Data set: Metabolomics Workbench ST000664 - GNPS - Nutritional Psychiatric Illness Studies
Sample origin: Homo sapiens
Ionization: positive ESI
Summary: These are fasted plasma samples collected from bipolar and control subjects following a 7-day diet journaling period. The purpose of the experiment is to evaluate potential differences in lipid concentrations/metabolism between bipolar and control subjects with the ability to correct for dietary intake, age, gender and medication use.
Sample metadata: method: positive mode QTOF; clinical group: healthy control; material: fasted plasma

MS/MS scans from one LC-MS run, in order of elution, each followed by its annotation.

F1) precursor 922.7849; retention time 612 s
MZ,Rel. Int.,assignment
269.226,2,C20H29+
287.237,3,C20H31O+
313.256,6,
337.274,4,C21H37O3+
339.290,3,C21H39O3+
573.486,3,C37H65O4+
575.503,31,C37H67O4+
576.507,4,
577.509,4,
599.503,8,C39H67O4+
601.518,46,C39H69O4+
623.503,20,C41H67O4+
625.517,40,C41H69O4+
627.531,5,
649.517,28,C43H69O4+
651.532,5,C43H71O4+
887.746,3,C59H99O5+
905.757,37,C59H101O6+
919.817,2,
922.780,100,C59H104NO6+ (precursor)
Result: [M+NH4]+ of TG 56:7, C59H100O6 (rule-based lipid annotation). Sum composition; the individual chains are not resolved.

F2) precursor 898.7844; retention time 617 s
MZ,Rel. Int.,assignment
261.222,5,C18H29O+
263.238,9,C18H31O+
265.253,5,C18H33O+
337.274,6,C21H37O3+
339.290,7,C21H39O3+
575.503,10,C37H67O4+
599.501,86,C39H67O4+
601.516,100,
603.531,38,
625.518,9,C41H69O4+
627.533,5,C41H71O4+
863.748,13,C57H99O5+
881.756,81,C57H101O6+
895.900,6,
898.782,68,C57H104NO6+ (precursor)
Result: triacylglycerol; TG 54:5; C57H100O6; [M+NH4]+.

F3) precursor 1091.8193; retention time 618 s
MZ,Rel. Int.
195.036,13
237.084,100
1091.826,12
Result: Unknown.

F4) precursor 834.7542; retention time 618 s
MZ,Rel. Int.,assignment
535.472,42,C34H63O4+
537.487,49,C34H65O4+
547.472,9,C35H63O4+
549.487,28,C35H65O4+
561.488,66,C36H65O4+
563.503,37,C36H67O4+
575.503,54,C37H67O4+
577.519,19,C37H69O4+
589.519,16,C38H69O4+
817.720,4,
834.755,100,C52H100NO6+ (precursor)
Result: Level 3: TG 49:2 | C52H96O6 | [M+NH4]+. Only the total of carbons and double bonds is known.

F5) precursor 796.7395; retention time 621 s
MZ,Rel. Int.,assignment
495.441,5,C31H59O4+
523.471,100,C33H63O4+
551.503,63,C35H67O4+
796.737,45,C49H98NO6+ (precursor)
Result: Lipid: TG 46:0 (C49H94O6, [M+NH4]+).

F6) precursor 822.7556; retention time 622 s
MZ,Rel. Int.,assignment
239.237,4,C16H31O+
521.456,7,C33H61O4+
523.470,81,C33H63O4+
549.485,100,C35H65O4+
551.501,47,C35H67O4+
577.516,73,
805.726,6,C51H97O6+
820.113,4,
822.751,37,C51H100NO6+ (precursor)
Result: triacylglycerol; TG 48:1; C51H96O6; [M+NH4]+. Only the total of carbons and double bonds is known.

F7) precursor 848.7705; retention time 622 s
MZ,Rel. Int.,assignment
265.253,6,C18H33O+
549.485,100,
551.023,5,
551.503,21,C35H67O4+
575.500,86,
577.515,71,
603.531,51,
831.742,17,C53H99O6+
846.044,6,
848.765,41,C53H102NO6+ (precursor)
Result: triacylglycerol; TG 50:2; C53H98O6; [M+NH4]+.

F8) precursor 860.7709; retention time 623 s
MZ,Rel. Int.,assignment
339.290,2,C21H39O3+
561.487,37,C36H65O4+
563.503,49,C36H67O4+
565.518,3,C36H69O4+
573.485,7,C37H65O4+
575.502,29,C37H67O4+
577.516,5,C37H69O4+
587.503,30,C38H67O4+
589.518,10,C38H69O4+
601.519,29,C39H69O4+
603.533,13,C39H71O4+
842.830,4,
843.740,8,C54H99O6+
860.768,100,C54H102NO6+ (precursor)
Result: Lipid: TG 51:3 (C54H98O6, [M+NH4]+). Only the total of carbons and double bonds is known.

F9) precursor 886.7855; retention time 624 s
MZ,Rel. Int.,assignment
563.504,2,C36H67O4+
575.501,2,C37H67O4+
587.504,24,C38H67O4+
589.519,41,C38H69O4+
591.535,6,C38H71O4+
599.505,20,C39H67O4+
601.519,21,C39H69O4+
603.533,2,C39H71O4+
613.519,4,C40H69O4+
851.742,2,
868.848,8,
869.758,14,C56H101O6+
886.785,100,C56H104NO6+ (precursor)
Result: [M+NH4]+ of TG 53:4, C56H100O6 (rule-based lipid annotation). Sum composition; the individual chains are not resolved.

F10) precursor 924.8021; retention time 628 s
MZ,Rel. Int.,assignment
203.180,3,C15H23+
269.227,4,C20H29+
287.237,6,C20H31O+
313.255,3,C22H33O+
339.289,5,C21H39O3+
341.305,3,C21H41O3+
577.518,21,C37H69O4+
601.518,3,C39H69O4+
603.533,58,C39H71O4+
605.549,4,C39H73O4+
623.502,12,C41H67O4+
625.517,27,C41H69O4+
627.533,12,C41H71O4+
651.534,12,C43H71O4+
907.772,22,C59H103O6+
924.796,100,C59H106NO6+ (precursor)
Result: Level 3: TG 56:6 | C59H102O6 | [M+NH4]+. Sum composition; the individual chains are not resolved.

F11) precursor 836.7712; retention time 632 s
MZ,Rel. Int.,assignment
537.488,54,C34H65O4+
549.490,14,C35H65O4+
551.503,21,C35H67O4+
563.503,81,C36H67O4+
565.518,10,C36H69O4+
577.519,44,C37H69O4+
591.534,9,C38H71O4+
836.767,100,C52H102NO6+ (precursor)
Result: [M+NH4]+ of TG 49:1, C52H98O6 (rule-based lipid annotation).

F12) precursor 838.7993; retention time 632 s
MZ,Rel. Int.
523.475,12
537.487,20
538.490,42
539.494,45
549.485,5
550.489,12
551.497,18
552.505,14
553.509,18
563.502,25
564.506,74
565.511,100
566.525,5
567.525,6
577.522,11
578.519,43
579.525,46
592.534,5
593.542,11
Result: Unknown.

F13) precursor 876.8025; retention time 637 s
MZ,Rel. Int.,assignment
265.253,9,C18H33O+
339.290,5,C21H39O3+
575.503,11,C37H67O4+
577.515,100,
578.530,10,
578.887,6,
579.092,9,
579.278,10,
579.461,5,C35H63O6+
603.531,90,
605.144,7,
605.538,11,C38H71NO4+•
859.774,22,C55H103O6+
873.986,7,
876.796,45,C55H106NO6+ (precursor)
Result: Lipid: TG 52:2 (C55H102O6, [M+NH4]+).

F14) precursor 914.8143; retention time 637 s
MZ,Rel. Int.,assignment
239.237,2,C16H31O+
247.242,1,C18H31+
265.255,3,
339.290,2,C21H39O3+
575.504,2,C37H67O4+
577.515,11,
578.889,2,
579.092,2,
579.283,2,
579.457,1,
589.519,3,C38H69O4+
591.535,5,C38H71O4+
599.497,2,
601.520,14,C39H69O4+
603.531,14,
605.144,1,
605.553,2,C39H73O4+
610.876,1,
612.615,1,
615.535,24,C40H71O4+
617.548,17,C40H73O4+
627.538,8,C41H71O4+
629.549,3,C41H73O4+
634.651,2,C42H84NO2+
641.553,2,C42H73O4+
896.876,10,
897.789,8,C58H105O6+
914.816,100,C58H108NO6+ (precursor)
Result: Level 3: TG 55:4 | C58H104O6 | [M+NH4]+. Sum composition; the individual chains are not resolved.

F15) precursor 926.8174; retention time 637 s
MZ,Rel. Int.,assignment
203.180,3,C15H23+
269.227,3,C20H29+
287.238,6,C20H31O+
339.290,4,C21H39O3+
341.306,3,C21H41O3+
577.518,7,C37H69O4+
603.535,10,C39H71O4+
605.550,49,C39H73O4+
625.519,19,C41H69O4+
627.534,25,C41H71O4+
629.550,4,C41H73O4+
653.549,8,C43H73O4+
909.791,18,C59H105O6+
926.816,100,C59H108NO6+ (precursor)
Result: Level 3: TG 56:5 | C59H104O6 | [M+NH4]+.

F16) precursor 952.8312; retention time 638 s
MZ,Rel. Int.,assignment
313.253,1,C22H33O+
315.269,1,C22H35O+
339.290,1,C21H39O3+
341.300,1,
577.519,3,C37H69O4+
603.535,8,C39H71O4+
605.548,7,C39H73O4+
606.551,1,
607.560,1,
625.521,2,C41H69O4+
627.531,1,
629.552,1,C41H73O4+
631.568,4,C41H75O4+
651.534,9,C43H71O4+
653.550,16,C43H73O4+
655.565,3,C43H75O4+
679.565,4,C45H75O4+
758.565,1,
917.799,1,C61H105O5+
935.805,13,C61H107O6+
952.833,100,C61H110NO6+ (precursor)
Result: [M+NH4]+ of TG 58:6, C61H106O6 (rule-based lipid annotation).

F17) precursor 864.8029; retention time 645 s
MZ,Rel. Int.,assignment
551.503,3,C35H67O4+
563.501,10,C36H67O4+
565.518,41,C36H69O4+
577.518,37,C37H69O4+
579.534,4,C37H71O4+
591.534,46,C38H71O4+
605.549,5,C39H73O4+
864.800,100,C54H106NO6+ (precursor)
Result: triacylglycerol; TG 51:1; C54H102O6; [M+NH4]+. Sum composition; the individual chains are not resolved.

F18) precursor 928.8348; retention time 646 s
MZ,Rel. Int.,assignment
289.253,1,C20H33O+
577.518,1,C37H69O4+
599.502,4,C39H67O4+
601.518,9,C39H69O4+
603.533,7,C39H71O4+
605.549,13,C39H73O4+
627.533,16,C41H71O4+
629.550,29,C41H73O4+
631.566,15,C41H75O4+
633.580,1,C41H77O4+
655.564,3,C43H75O4+
893.794,2,C59H105O5+
911.803,12,C59H107O6+
928.831,100,C59H110NO6+ (precursor)
Result: Level 3: TG 56:4 | C59H106O6 | [M+NH4]+. Sum composition; the individual chains are not resolved.

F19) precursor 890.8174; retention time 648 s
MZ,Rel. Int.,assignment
577.518,11,C37H69O4+
589.517,9,C38H69O4+
591.534,66,C38H71O4+
593.549,5,C38H73O4+
603.534,36,C39H71O4+
605.549,5,C39H73O4+
617.549,13,C40H73O4+
890.815,100,C56H108NO6+ (precursor)
Result: triacylglycerol; TG 53:2; C56H104O6; [M+NH4]+.

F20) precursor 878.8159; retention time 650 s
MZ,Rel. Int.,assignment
265.254,5,C18H33O+
551.505,8,C35H67O4+
577.518,91,C37H69O4+
579.533,85,C37H71O4+
605.549,100,C39H73O4+
861.792,7,C55H105O6+
875.996,6,
878.815,61,C55H108NO6+ (precursor)
Result: triacylglycerol; TG 52:1; C55H104O6; [M+NH4]+. Only the total of carbons and double bonds is known.

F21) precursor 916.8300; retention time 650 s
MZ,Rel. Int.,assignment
264.268,2,C18H34N+
577.517,2,C37H69O4+
579.533,1,C37H71O4+
589.519,2,C38H69O4+
591.535,3,C38H71O4+
601.520,6,C39H69O4+
603.536,16,C39H71O4+
605.551,3,C39H73O4+
614.623,3,C42H80NO+
615.536,6,C40H71O4+
617.552,32,C40H73O4+
619.566,10,C40H75O4+
629.549,4,C41H73O4+
631.564,2,C41H75O4+
634.649,2,C42H84NO2+
643.567,2,C42H75O4+
898.895,20,
899.809,3,C58H107O6+
916.833,100,C58H110NO6+ (precursor)
Result: Lipid: TG 55:3 (C58H106O6, [M+NH4]+). Only the total of carbons and double bonds is known.

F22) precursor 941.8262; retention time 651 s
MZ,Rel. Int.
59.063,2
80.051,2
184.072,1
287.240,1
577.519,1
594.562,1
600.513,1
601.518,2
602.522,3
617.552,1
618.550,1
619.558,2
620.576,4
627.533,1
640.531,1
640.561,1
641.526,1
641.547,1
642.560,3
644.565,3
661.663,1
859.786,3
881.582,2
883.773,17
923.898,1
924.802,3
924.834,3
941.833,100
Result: Not annotated.
